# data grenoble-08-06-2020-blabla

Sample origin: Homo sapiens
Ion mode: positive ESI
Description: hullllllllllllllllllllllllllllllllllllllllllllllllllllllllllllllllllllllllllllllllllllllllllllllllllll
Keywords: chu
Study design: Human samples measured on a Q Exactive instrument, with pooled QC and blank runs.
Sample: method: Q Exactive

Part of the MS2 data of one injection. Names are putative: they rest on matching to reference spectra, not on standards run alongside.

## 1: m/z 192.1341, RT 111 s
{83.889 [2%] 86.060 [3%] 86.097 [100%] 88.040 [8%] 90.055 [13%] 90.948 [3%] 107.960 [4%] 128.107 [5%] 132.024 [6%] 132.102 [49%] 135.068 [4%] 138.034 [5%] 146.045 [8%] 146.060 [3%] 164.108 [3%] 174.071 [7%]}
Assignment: Composition C7H18N3O3+; not identified further. (p = 0.98).
Structure candidates for C7H14N2O3 [M+NH4]+, most likely first: CC(C)CC(NC(N)=O)C(=O)O: 0.17 | something else: 0.83
Peak assignments: m/z 86.097 C5H12N+ (C2H6N2O3 lost) | m/z 88.040 C3H6NO2+ (C4H12N2O lost) | m/z 90.055 C3H8NO2+ (C4H10N2O lost) | m/z 132.102 C6H14NO2+ (CH4N2O lost)

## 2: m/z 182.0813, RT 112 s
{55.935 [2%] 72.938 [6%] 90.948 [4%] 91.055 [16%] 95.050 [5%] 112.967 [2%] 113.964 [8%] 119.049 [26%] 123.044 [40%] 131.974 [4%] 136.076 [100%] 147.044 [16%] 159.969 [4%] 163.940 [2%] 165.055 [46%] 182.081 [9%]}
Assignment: Composition C9H12NO3+; not identified further. (p = 1.00).
Peak assignments: m/z 91.055 C7H7+ (C2H5NO3 lost) | m/z 95.050 C6H7O+ (C3H5NO2 lost) | m/z 119.049 C8H7O+ (CH5NO2 lost) | m/z 123.044 C7H7O2+ (C2H5NO lost) | m/z 136.076 C8H10NO+ (CH2O2 lost) | m/z 147.044 C9H7O2+ (H2O + NH3 lost) | m/z 165.055 C9H9O3+ (NH3 lost) | m/z 182.081 precursor

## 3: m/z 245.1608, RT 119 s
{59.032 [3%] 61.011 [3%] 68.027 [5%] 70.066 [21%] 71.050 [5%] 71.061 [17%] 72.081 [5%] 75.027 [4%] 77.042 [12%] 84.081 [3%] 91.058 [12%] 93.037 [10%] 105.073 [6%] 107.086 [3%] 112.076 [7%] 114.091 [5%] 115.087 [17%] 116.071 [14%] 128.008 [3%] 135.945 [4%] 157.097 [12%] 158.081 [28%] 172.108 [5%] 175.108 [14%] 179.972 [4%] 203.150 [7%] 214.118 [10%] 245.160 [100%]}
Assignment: Ion C10H21N4O3+, likely [M+H]+ of C10H20N4O3; structure open. Class: Carboxylic acids and derivatives. (p = 0.93).
Structure candidates for C10H20N4O3 [M+H]+, most likely first: CN=C(NC)NCCCC(NC(C)=O)C(=O)O (in silico): 0.22 | something else: 0.78
Peak assignments: m/z 70.066 C4H8N+ (C6H13N3O3 lost) | m/z 71.050 C4H7O+ (C6H14N4O2 lost) | m/z 71.061 C3H7N2+ (C7H14N2O3 lost) | m/z 72.081 C4H10N+ (C6H11N3O3 lost) | m/z 84.081 C5H10N+ (C5H11N3O3 lost) | m/z 107.086 C8H11+ (C2H10N4O3 lost) | m/z 112.076 C6H10NO+ (C4H11N3O2 lost) | m/z 114.091 C6H12NO+ (C4H9N3O2 lost) | m/z 115.087 C5H11N2O+ (C5H10N2O2 lost) | m/z 116.071 C5H10NO2+ (C5H11N3O lost) | m/z 157.097 C7H13N2O2+ (C3H8N2O lost) | m/z 158.081 C7H12NO3+ (C3H9N3 lost) | m/z 172.108 C7H14N3O2+ (C3H7NO lost) | m/z 175.108 C7H15N2O3+ (C3H6N2 lost) | m/z 245.160 precursor

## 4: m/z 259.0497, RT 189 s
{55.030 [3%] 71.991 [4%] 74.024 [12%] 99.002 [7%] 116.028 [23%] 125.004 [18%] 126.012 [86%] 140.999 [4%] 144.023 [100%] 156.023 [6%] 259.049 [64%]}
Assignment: Ion C8H11N4O4S+, likely [M+H]+ of C8H10N4O4S; structure open. (p = 0.95).
Structure candidates for C8H10N4O4S [M+H]+, most likely first: CON=C(C(=O)NCC(=O)O)c1csc(N)n1 (in silico): 0.20 | Nc1nc(C(C=O)=NOCC(N)C(=O)O)cs1: 0.04 | something else: 0.76
Peak assignments: m/z 74.024 C2H4NO2+ (C6H7N3O2S lost) | m/z 99.002 C3H3N2S+ (C5H8N2O4 lost) | m/z 116.028 C3H6N3S+ (C5H5NO4 lost) | m/z 125.004 C4H3N3S+• | m/z 126.012 C4H4N3S+ (C4H7NO4 lost) | m/z 144.023 C4H6N3OS+ (C4H5NO3 lost) | m/z 156.023 C5H6N3OS+ (C3H5NO3 lost) | m/z 259.049 precursor

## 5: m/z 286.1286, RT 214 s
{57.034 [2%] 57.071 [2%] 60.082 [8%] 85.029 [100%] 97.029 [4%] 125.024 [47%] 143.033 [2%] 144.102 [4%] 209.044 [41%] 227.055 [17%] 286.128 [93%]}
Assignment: Composition C13H20NO6+; not identified further. (p = 0.99).
Peak assignments: m/z 60.082 C3H10N+ | m/z 85.029 C4H5O2+ | m/z 125.024 C6H5O3+ (C7H15NO3 lost) | m/z 209.044 C10H9O5+ (C3H11NO lost) | m/z 227.055 C10H11O6+ (C3H9N lost) | m/z 286.128 precursor

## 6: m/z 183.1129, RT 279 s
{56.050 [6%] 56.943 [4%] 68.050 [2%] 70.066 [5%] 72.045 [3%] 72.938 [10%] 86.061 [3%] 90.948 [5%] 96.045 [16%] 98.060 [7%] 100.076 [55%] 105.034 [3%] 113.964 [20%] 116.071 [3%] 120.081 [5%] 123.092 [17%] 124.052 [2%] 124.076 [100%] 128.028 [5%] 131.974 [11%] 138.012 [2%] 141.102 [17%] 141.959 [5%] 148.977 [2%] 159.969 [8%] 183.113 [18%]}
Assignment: Composition C9H15N2O2+; not identified further. (p = 0.97).
Structure candidates for C9H14N2O2 [M+H]+, most likely first: CC(=O)NCCCN1CC=CC1=O (in silico): 0.09 | CC#CC(=O)NCCCNC(C)=O (in silico): 0.04 | something else: 0.87
Peak assignments: m/z 56.050 C3H6N+ (C6H9NO2 lost) | m/z 70.066 C4H8N+ (C5H7NO2 lost) | m/z 96.045 C5H6NO+ (C4H9NO lost) | m/z 98.060 C5H8NO+ (C4H7NO lost) | m/z 100.076 C5H10NO+ (C4H5NO lost) | m/z 120.081 C8H10N+ (CH5NO2 lost) | m/z 123.092 C7H11N2+ (C2H4O2 lost) | m/z 124.076 C7H10NO+ (C2H5NO lost) | m/z 141.102 C7H13N2O+ (C2H2O lost) | m/z 183.113 precursor

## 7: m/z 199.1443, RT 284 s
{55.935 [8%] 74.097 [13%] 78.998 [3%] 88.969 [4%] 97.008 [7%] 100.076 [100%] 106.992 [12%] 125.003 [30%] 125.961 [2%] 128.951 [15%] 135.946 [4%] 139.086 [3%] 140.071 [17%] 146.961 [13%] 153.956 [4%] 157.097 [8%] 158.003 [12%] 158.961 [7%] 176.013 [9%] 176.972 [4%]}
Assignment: Composition C10H19N2O2+; not identified further. (p = 0.98).
Peak assignments: m/z 74.097 C4H12N+ (C6H7NO2 lost) | m/z 100.076 C5H10NO+ (C5H9NO lost) | m/z 140.071 C7H10NO2+ (C3H9N lost) | m/z 157.097 C7H13N2O2+ (C3H6 lost)

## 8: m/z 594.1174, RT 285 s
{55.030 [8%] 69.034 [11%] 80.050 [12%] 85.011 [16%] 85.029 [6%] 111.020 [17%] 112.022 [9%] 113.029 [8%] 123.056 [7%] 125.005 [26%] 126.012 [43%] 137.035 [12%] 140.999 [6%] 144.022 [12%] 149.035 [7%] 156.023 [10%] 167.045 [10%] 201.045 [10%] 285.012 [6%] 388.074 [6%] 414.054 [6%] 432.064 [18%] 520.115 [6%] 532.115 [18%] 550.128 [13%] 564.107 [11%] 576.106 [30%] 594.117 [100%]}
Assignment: Composition C20H28N5O12S2+; not identified further. Another ion of the same compound would help confirm this. (p = 0.90).
Peak assignments: m/z 55.030 C2H3N2+ | m/z 69.034 C4H5O+ | m/z 80.050 C5H6N+ | m/z 85.011 C4H5S+ | m/z 85.029 C4H5O2+ | m/z 111.020 C4H3N2O2+ | m/z 112.022 C5H6NS+ | m/z 123.056 C6H7N2O+ | m/z 125.005 C4H3N3S+• | m/z 126.012 C4H4N3S+ | m/z 137.035 C6H5N2O2+ | m/z 140.999 C4H3N3OS+• | m/z 144.022 C4H6N3OS+ | m/z 149.035 C7H5N2O2+ | m/z 156.023 C5H6N3OS+ | m/z 167.045 C7H7N2O3+ | m/z 550.128 C19H28N5O10S2+ (CO2 lost) | m/z 564.107 C19H26N5O11S2+ (CH2O lost) | m/z 594.117 precursor

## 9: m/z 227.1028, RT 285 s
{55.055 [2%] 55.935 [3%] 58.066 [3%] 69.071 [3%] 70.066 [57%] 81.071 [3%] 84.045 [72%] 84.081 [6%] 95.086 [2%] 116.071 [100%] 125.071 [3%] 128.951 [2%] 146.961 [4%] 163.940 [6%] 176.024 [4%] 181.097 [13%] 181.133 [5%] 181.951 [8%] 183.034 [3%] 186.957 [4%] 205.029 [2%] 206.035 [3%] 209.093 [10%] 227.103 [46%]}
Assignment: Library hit: PyroGlu-Pro; C10H14N2O4; [M+H]+; O=C1CCC(C(=O)N2CCCC2C(=O)O)N1.
Peak assignments: m/z 70.066 C4H8N+ pyrrolinium (proline/pyrrolidine immonium) | m/z 84.045 C4H6NO+ from *C1CCC(=O)N1 | m/z 84.081 C5H10N+ (C5H5NO4 lost) | m/z 116.071 C5H10NO2+ (C5H5NO2 lost) | m/z 125.071 C6H9N2O+ (C4H6O3 lost) | m/z 181.097 C9H13N2O2+ (CH2O2 lost) | m/z 209.093 C10H13N2O3+ (H2O lost) | m/z 227.103 precursor

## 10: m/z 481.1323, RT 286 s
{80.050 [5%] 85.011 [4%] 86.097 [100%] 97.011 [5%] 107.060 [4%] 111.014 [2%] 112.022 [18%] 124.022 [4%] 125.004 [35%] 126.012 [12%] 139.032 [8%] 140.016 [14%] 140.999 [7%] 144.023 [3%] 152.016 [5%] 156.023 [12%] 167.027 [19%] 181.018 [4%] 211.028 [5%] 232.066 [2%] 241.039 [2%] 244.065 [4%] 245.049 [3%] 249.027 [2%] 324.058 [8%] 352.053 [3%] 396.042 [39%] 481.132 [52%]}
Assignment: Composition C19H25N6O5S2+; not identified further. (p = 1.00).
Structure candidates for C19H24N6O5S2 [M+H]+, most likely first: CON=C(C(=O)NC1C(=O)N2C(C(=O)[O-])C(C[N+]3(C)CCCC3)=CSC12)c1csc(N)n1: 0.30 | something else: 0.70
Peak assignments: m/z 80.050 C5H6N+ | m/z 85.011 C4H5S+ | m/z 86.097 C5H12N+ | m/z 97.011 C5H5S+ | m/z 112.022 C5H6NS+ | m/z 125.004 C4H3N3S+• | m/z 126.012 C4H4N3S+ | m/z 139.032 C6H7N2S+ | m/z 140.016 C6H6NOS+ | m/z 156.023 C5H6N3OS+ | m/z 167.027 C7H7N2OS+ | m/z 481.132 precursor

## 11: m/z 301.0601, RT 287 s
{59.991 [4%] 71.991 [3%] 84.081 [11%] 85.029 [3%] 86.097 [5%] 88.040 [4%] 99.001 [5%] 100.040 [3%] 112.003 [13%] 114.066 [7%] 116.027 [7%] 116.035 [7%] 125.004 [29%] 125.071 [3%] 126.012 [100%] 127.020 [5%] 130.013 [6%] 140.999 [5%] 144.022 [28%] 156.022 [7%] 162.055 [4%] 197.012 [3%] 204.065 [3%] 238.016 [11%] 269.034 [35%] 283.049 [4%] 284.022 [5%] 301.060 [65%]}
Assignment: Ion C10H13N4O5S+, likely [M+H]+ of C10H12N4O5S; structure open. (p = 0.92).
Peak assignments: m/z 84.081 C5H10N+ | m/z 99.001 C3H3N2S+ | m/z 112.003 C4H2NO3+ (C6H11N3O2S lost) | m/z 114.066 C4H8N3O+ (C6H5NO4S lost) | m/z 116.027 C3H6N3S+ (C7H7NO5 lost) | m/z 116.035 C4H6NO3+ (C6H7N3O2S lost) | m/z 125.004 C4H3N3S+• | m/z 126.012 C4H4N3S+ (C6H9NO5 lost) | m/z 130.013 C4H4NO4+ (C6H9N3OS lost) | m/z 144.022 C4H6N3OS+ (C6H7NO4 lost) | m/z 162.055 C9H8NO2+ (CH5N3O3S lost) | m/z 238.016 C8H6N4O3S+• | m/z 301.060 precursor

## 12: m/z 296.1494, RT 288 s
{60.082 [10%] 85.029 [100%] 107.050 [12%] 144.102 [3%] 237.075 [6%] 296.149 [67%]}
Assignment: Composition C15H22NO5+; not identified further. Class: Fatty Acyls. (p = 1.00).
Structure candidates for C15H21NO5 [M+H]+, most likely first: 4-hydroxyphenylacetoylcarnitine, C[N+](C)(C)CC(CC(=O)[O-])OC(=O)Cc1ccc(O)cc1: 0.28 | C[N+](C)(C)CC(CC(=O)[O-])OC(=O)Cc1cccc(O)c1 (in silico): 0.03 | something else: 0.69
Peak assignments: m/z 60.082 C3H10N+ | m/z 85.029 C4H5O2+ | m/z 107.050 C7H7O+ (C8H15NO4 lost) | m/z 296.149 precursor

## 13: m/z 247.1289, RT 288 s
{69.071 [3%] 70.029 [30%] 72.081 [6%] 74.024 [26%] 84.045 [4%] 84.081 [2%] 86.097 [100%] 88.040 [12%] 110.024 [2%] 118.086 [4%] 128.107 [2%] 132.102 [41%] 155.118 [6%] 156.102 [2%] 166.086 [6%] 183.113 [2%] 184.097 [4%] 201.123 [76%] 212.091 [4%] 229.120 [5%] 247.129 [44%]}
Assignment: Ion C10H19N2O5+, likely [M+H]+ of C10H18N2O5; structure open. (p = 0.99).
Structure candidates for C10H18N2O5 [M+H]+, most likely first: beta-Aspartylleucine, CC(C)CC(NC(=O)CC(N)C(=O)O)C(=O)O: 0.43 | Asp-Ile, CCC(C)C(NC(=O)C(N)CC(=O)O)C(=O)O: 0.03 | something else: 0.54
Peak assignments: m/z 70.029 C3H4NO+ (C7H15NO4 lost) | m/z 72.081 C4H10N+ (C6H9NO5 lost) | m/z 74.024 C2H4NO2+ (C8H15NO3 lost) | m/z 86.097 C5H12N+ (C5H7NO5 lost) | m/z 88.040 C3H6NO2+ (C7H13NO3 lost) | m/z 132.102 C6H14NO2+ (C4H5NO3 lost) | m/z 155.118 C8H15N2O+ (C2H4O4 lost) | m/z 166.086 C9H12NO2+ (CH7NO3 lost) | m/z 201.123 C9H17N2O3+ (CH2O2 lost) | m/z 229.120 C10H17N2O4+ (H2O lost) | m/z 247.129 precursor

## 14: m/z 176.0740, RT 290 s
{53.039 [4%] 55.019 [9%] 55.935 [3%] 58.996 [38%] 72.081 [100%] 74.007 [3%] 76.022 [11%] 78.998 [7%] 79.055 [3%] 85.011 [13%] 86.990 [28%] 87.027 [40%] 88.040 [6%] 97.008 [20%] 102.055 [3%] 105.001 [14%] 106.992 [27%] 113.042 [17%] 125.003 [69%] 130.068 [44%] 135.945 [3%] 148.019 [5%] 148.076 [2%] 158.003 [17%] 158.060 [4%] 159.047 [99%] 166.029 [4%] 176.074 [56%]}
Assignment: Ion C7H14NO2S+, likely [M+H]+ of C7H13NO2S; structure open. Class: Carboxylic acids and derivatives. (p = 0.98).
Structure candidates for C7H13NO2S [M+H]+, most likely first: 2-propyl-1,3-thiazolidine-4-carboxylic acid, CCCC1NC(C(=O)O)CS1: 0.42 | 2-propan-2-yl-1,3-thiazolidine-4-carboxylic acid, CC(C)C1NC(C(=O)O)CS1: 0.15 | something else: 0.43
Peak assignments: m/z 55.019 C3H3O+ (C4H11NOS lost) | m/z 58.996 C2H3S+ (C5H11NO2 lost) | m/z 72.081 C4H10N+ (C3H4O2S lost) | m/z 76.022 C2H6NS+ (C5H8O2 lost) | m/z 85.011 C4H5S+ (C3H9NO2 lost) | m/z 86.990 C3H3OS+ (C4H11NO lost) | m/z 87.027 C4H7S+ (C3H7NO2 lost) | m/z 88.040 C3H6NO2+ (C4H8S lost) | m/z 105.001 C3H5O2S+ (C4H9N lost) | m/z 113.042 C6H9S+ (CH5NO2 lost) | m/z 130.068 C6H12NS+ (CH2O2 lost) | m/z 159.047 C7H11O2S+ (NH3 lost) | m/z 176.074 precursor

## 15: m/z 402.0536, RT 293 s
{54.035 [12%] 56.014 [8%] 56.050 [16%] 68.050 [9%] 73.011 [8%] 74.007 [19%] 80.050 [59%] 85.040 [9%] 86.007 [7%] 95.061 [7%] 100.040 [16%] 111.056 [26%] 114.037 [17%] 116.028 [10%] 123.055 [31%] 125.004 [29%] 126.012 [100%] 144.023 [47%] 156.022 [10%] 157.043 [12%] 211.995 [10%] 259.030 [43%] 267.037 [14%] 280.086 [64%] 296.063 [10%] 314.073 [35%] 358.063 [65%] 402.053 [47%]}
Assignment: Ion C13H16N5O6S2+, likely [M+H]+ of C13H15N5O6S2; structure open. (p = 0.97).
Structure candidates for C13H15N5O6S2 [M+H]+, most likely first: CON=C(C(=O)NC(C(=O)O)C1NC(C(=O)O)=CCS1)c1csc(N)n1: 0.46 | something else: 0.54
Peak assignments: m/z 54.035 C3H4N+ | m/z 56.014 C2H2NO+ | m/z 56.050 C3H6N+ | m/z 68.050 C4H6N+ | m/z 73.011 C3H5S+ | m/z 74.007 C2H4NS+ | m/z 80.050 C5H6N+ | m/z 85.040 C3H5N2O+ | m/z 86.007 C3H4NS+ | m/z 95.061 C5H7N2+ | m/z 100.040 C4H6NO2+ | m/z 111.056 C5H7N2O+ | m/z 114.037 C5H8NS+ | m/z 116.028 C3H6N3S+ | m/z 123.055 C6H7N2O+ | m/z 125.004 C4H3N3S+• | m/z 126.012 C4H4N3S+ | m/z 144.023 C4H6N3OS+ | m/z 156.022 C5H6N3OS+ | m/z 157.043 C6H9N2OS+ | m/z 296.063 C10H10N5O6+ (C3H6S2 lost) | m/z 402.053 precursor

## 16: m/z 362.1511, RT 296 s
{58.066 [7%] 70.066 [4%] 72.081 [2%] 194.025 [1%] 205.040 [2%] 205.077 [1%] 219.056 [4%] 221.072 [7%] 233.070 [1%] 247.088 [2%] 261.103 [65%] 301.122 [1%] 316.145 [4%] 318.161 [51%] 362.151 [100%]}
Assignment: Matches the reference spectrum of Levofloxacin. Formula C18H20FN3O4, ion [M+H]+, structure CC1COc2c(N3CCN(C)CC3)c(F)cc3c(=O)c(C(=O)O)cn1c23. Isomers are not excluded.
Peak assignments: m/z 58.066 C3H8N+ | m/z 70.066 C4H8N+ | m/z 72.081 C4H10N+ | m/z 205.077 C11H10FN2O+ (C7H11NO3 lost) | m/z 221.072 C11H10FN2O2+ (C7H11NO2 lost) | m/z 261.103 C17H13N2O+ (CH8FNO3 lost) | m/z 362.151 precursor

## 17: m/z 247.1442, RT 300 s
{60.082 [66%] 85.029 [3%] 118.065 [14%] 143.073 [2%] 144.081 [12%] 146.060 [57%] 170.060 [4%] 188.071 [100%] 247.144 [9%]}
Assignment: Best structure, with high confidence: Hypaphorine, C[N+](C)(C)C(Cc1c[nH]c2ccccc12)C(=O)O (C14H19N2O2, [M]+). Class: Carboxylic acids and derivatives. (p = 0.90).
Structure candidates for C14H19N2O2 [M]+, most likely first: Hypaphorine, C[N+](C)(C)C(Cc1c[nH]c2ccccc12)C(=O)O: 0.90 | something else: 0.10
Peak assignments: m/z 60.082 C3H10N+ protonated trimethylamine | m/z 118.065 C8H8N+ from *c1c[nH]c2ccccc12 | m/z 144.081 C10H10N+ (C4H9NO2 lost) | m/z 146.060 C9H8NO+ (C5H11NO lost) | m/z 188.071 C11H10NO2+ from *C(Cc1c[nH]c2ccccc12)C(=O)O | m/z 247.144 precursor

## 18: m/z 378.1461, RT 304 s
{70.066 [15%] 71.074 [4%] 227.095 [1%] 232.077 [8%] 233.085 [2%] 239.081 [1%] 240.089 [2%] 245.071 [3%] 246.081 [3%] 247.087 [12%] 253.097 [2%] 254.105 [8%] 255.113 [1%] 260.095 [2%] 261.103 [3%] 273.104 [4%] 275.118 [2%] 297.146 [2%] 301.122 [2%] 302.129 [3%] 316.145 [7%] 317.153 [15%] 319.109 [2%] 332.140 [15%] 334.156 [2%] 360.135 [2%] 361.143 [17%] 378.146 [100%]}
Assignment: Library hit: Levofloxacin N-oxide; C18H20FN3O5; [M+H]+; CC1COc2c(N3CC[N+](C)([O-])CC3)c(F)cc3c(=O)c(C(=O)O)cn1c23. A positional isomer or stereoisomer could give the same spectrum.
Peak assignments: m/z 70.066 C4H8N+ | m/z 245.071 C16H9N2O+ (C2H12FNO4 lost) | m/z 246.081 C13H11FN2O2+• | m/z 247.087 C16H11N2O+ (C2H10FNO4 lost) | m/z 253.097 C15H13N2O2+ (C3H8FNO3 lost) | m/z 255.113 C15H15N2O2+ (C3H6FNO3 lost) | m/z 260.095 C11H15FNO5+ (C7H6N2 lost) | m/z 273.104 C15H14FN2O2+ (C3H7NO3 lost) | m/z 275.118 C12H18FNO5+• | m/z 319.109 C16H16FN2O4+ (C2H5NO lost) | m/z 378.146 precursor

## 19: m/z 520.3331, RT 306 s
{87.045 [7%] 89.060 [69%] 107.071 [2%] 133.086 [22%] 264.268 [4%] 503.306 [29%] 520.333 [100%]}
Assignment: Best structure, with high confidence: undecaethylene glycol, OCCOCCOCCOCCOCCOCCOCCOCCOCCOCCOCCO (C22H46O12, [M+NH4]+). (p = 0.93).
Structure candidates for C22H46O12 [M+NH4]+, most likely first: undecaethylene glycol, OCCOCCOCCOCCOCCOCCOCCOCCOCCOCCOCCO: 0.93 | something else: 0.07
Peak assignments: m/z 87.045 C4H7O2+ | m/z 89.060 C4H9O2+ from *CCOCCO | m/z 133.086 C6H13O3+ from *CCOCCOCCO | m/z 520.333 precursor

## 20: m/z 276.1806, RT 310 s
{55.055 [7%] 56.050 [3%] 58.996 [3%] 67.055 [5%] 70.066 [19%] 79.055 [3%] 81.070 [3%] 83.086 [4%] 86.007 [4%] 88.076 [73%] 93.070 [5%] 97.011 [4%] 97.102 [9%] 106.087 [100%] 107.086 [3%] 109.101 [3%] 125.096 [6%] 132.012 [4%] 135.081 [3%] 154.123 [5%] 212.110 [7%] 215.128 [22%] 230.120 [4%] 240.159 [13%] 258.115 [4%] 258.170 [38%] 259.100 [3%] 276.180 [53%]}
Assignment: Ion C13H26NO5+, likely [M+H]+ of C13H25NO5; structure open. (p = 0.96).
Structure candidates for C13H25NO5 [M+H]+, most likely first: O=C(O)CCCCCCCC(=O)OCCNCCO (in silico): 0.19 | O=C(O)CCCCCCCC(=O)N(CCO)CCO (in silico): 0.05 | something else: 0.76
Peak assignments: m/z 55.055 C4H7+ | m/z 67.055 C5H7+ | m/z 70.066 C4H8N+ | m/z 88.076 C4H10NO+ (C9H16O4 lost) | m/z 93.070 C7H9+ (C6H17NO5 lost) | m/z 97.102 C7H13+ (C6H13NO5 lost) | m/z 106.087 C4H12NO2+ (C9H14O3 lost) | m/z 125.096 C8H13O+ (C5H13NO4 lost) | m/z 154.123 C9H16NO+ (C4H10O4 lost) | m/z 215.128 C11H19O4+ (C2H7NO lost) | m/z 276.180 precursor

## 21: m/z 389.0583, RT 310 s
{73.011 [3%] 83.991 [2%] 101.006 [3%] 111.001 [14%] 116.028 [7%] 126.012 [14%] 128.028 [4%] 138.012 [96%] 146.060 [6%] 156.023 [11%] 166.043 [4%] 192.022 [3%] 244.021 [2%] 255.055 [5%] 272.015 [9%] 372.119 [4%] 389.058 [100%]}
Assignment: Precursor ion composition C14H10FN8O3S+; no structure assigned.
Peak assignments: m/z 111.001 C4H3N2S+ | m/z 126.012 C4H4N3S+ | m/z 128.028 C4H6N3S+ | m/z 138.012 C5H4N3S+ | m/z 156.023 C5H6N3OS+ | m/z 389.058 precursor

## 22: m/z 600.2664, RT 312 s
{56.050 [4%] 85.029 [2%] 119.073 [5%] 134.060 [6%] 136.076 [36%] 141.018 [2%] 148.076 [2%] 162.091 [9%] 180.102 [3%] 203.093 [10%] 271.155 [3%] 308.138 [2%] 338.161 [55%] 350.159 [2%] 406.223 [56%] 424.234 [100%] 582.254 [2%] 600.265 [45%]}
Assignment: Ion C29H38N5O9+, likely [M+H]+ of C29H37N5O9; structure open. (p = 0.93).
Structure candidates for C29H37N5O9 [M+H]+, most likely first: CCC(C(C)OC1OC(C(=O)O)C(O)C(O)C1O)n1ncn(-c2ccc(N3CCN(c4ccc(O)cc4)CC3)cc2)c1=O (in silico): 0.09 | CCC(C(C)O)n1ncn(-c2ccc(N3CCN(c4ccc(OC5OC(C(=O)O)C(O)C(O)C5O)cc4)CC3)cc2)c1=O (in silico): 0.07 | something else: 0.84
Peak assignments: m/z 56.050 C3H6N+ | m/z 134.060 C8H8NO+ | m/z 136.076 C8H10NO+ | m/z 162.091 C10H12NO+ | m/z 338.161 C17H24NO6+ | m/z 406.223 C22H32NO6+ (C7H6N4O3 lost) | m/z 424.234 C22H34NO7+ (C7H4N4O2 lost) | m/z 600.265 precursor
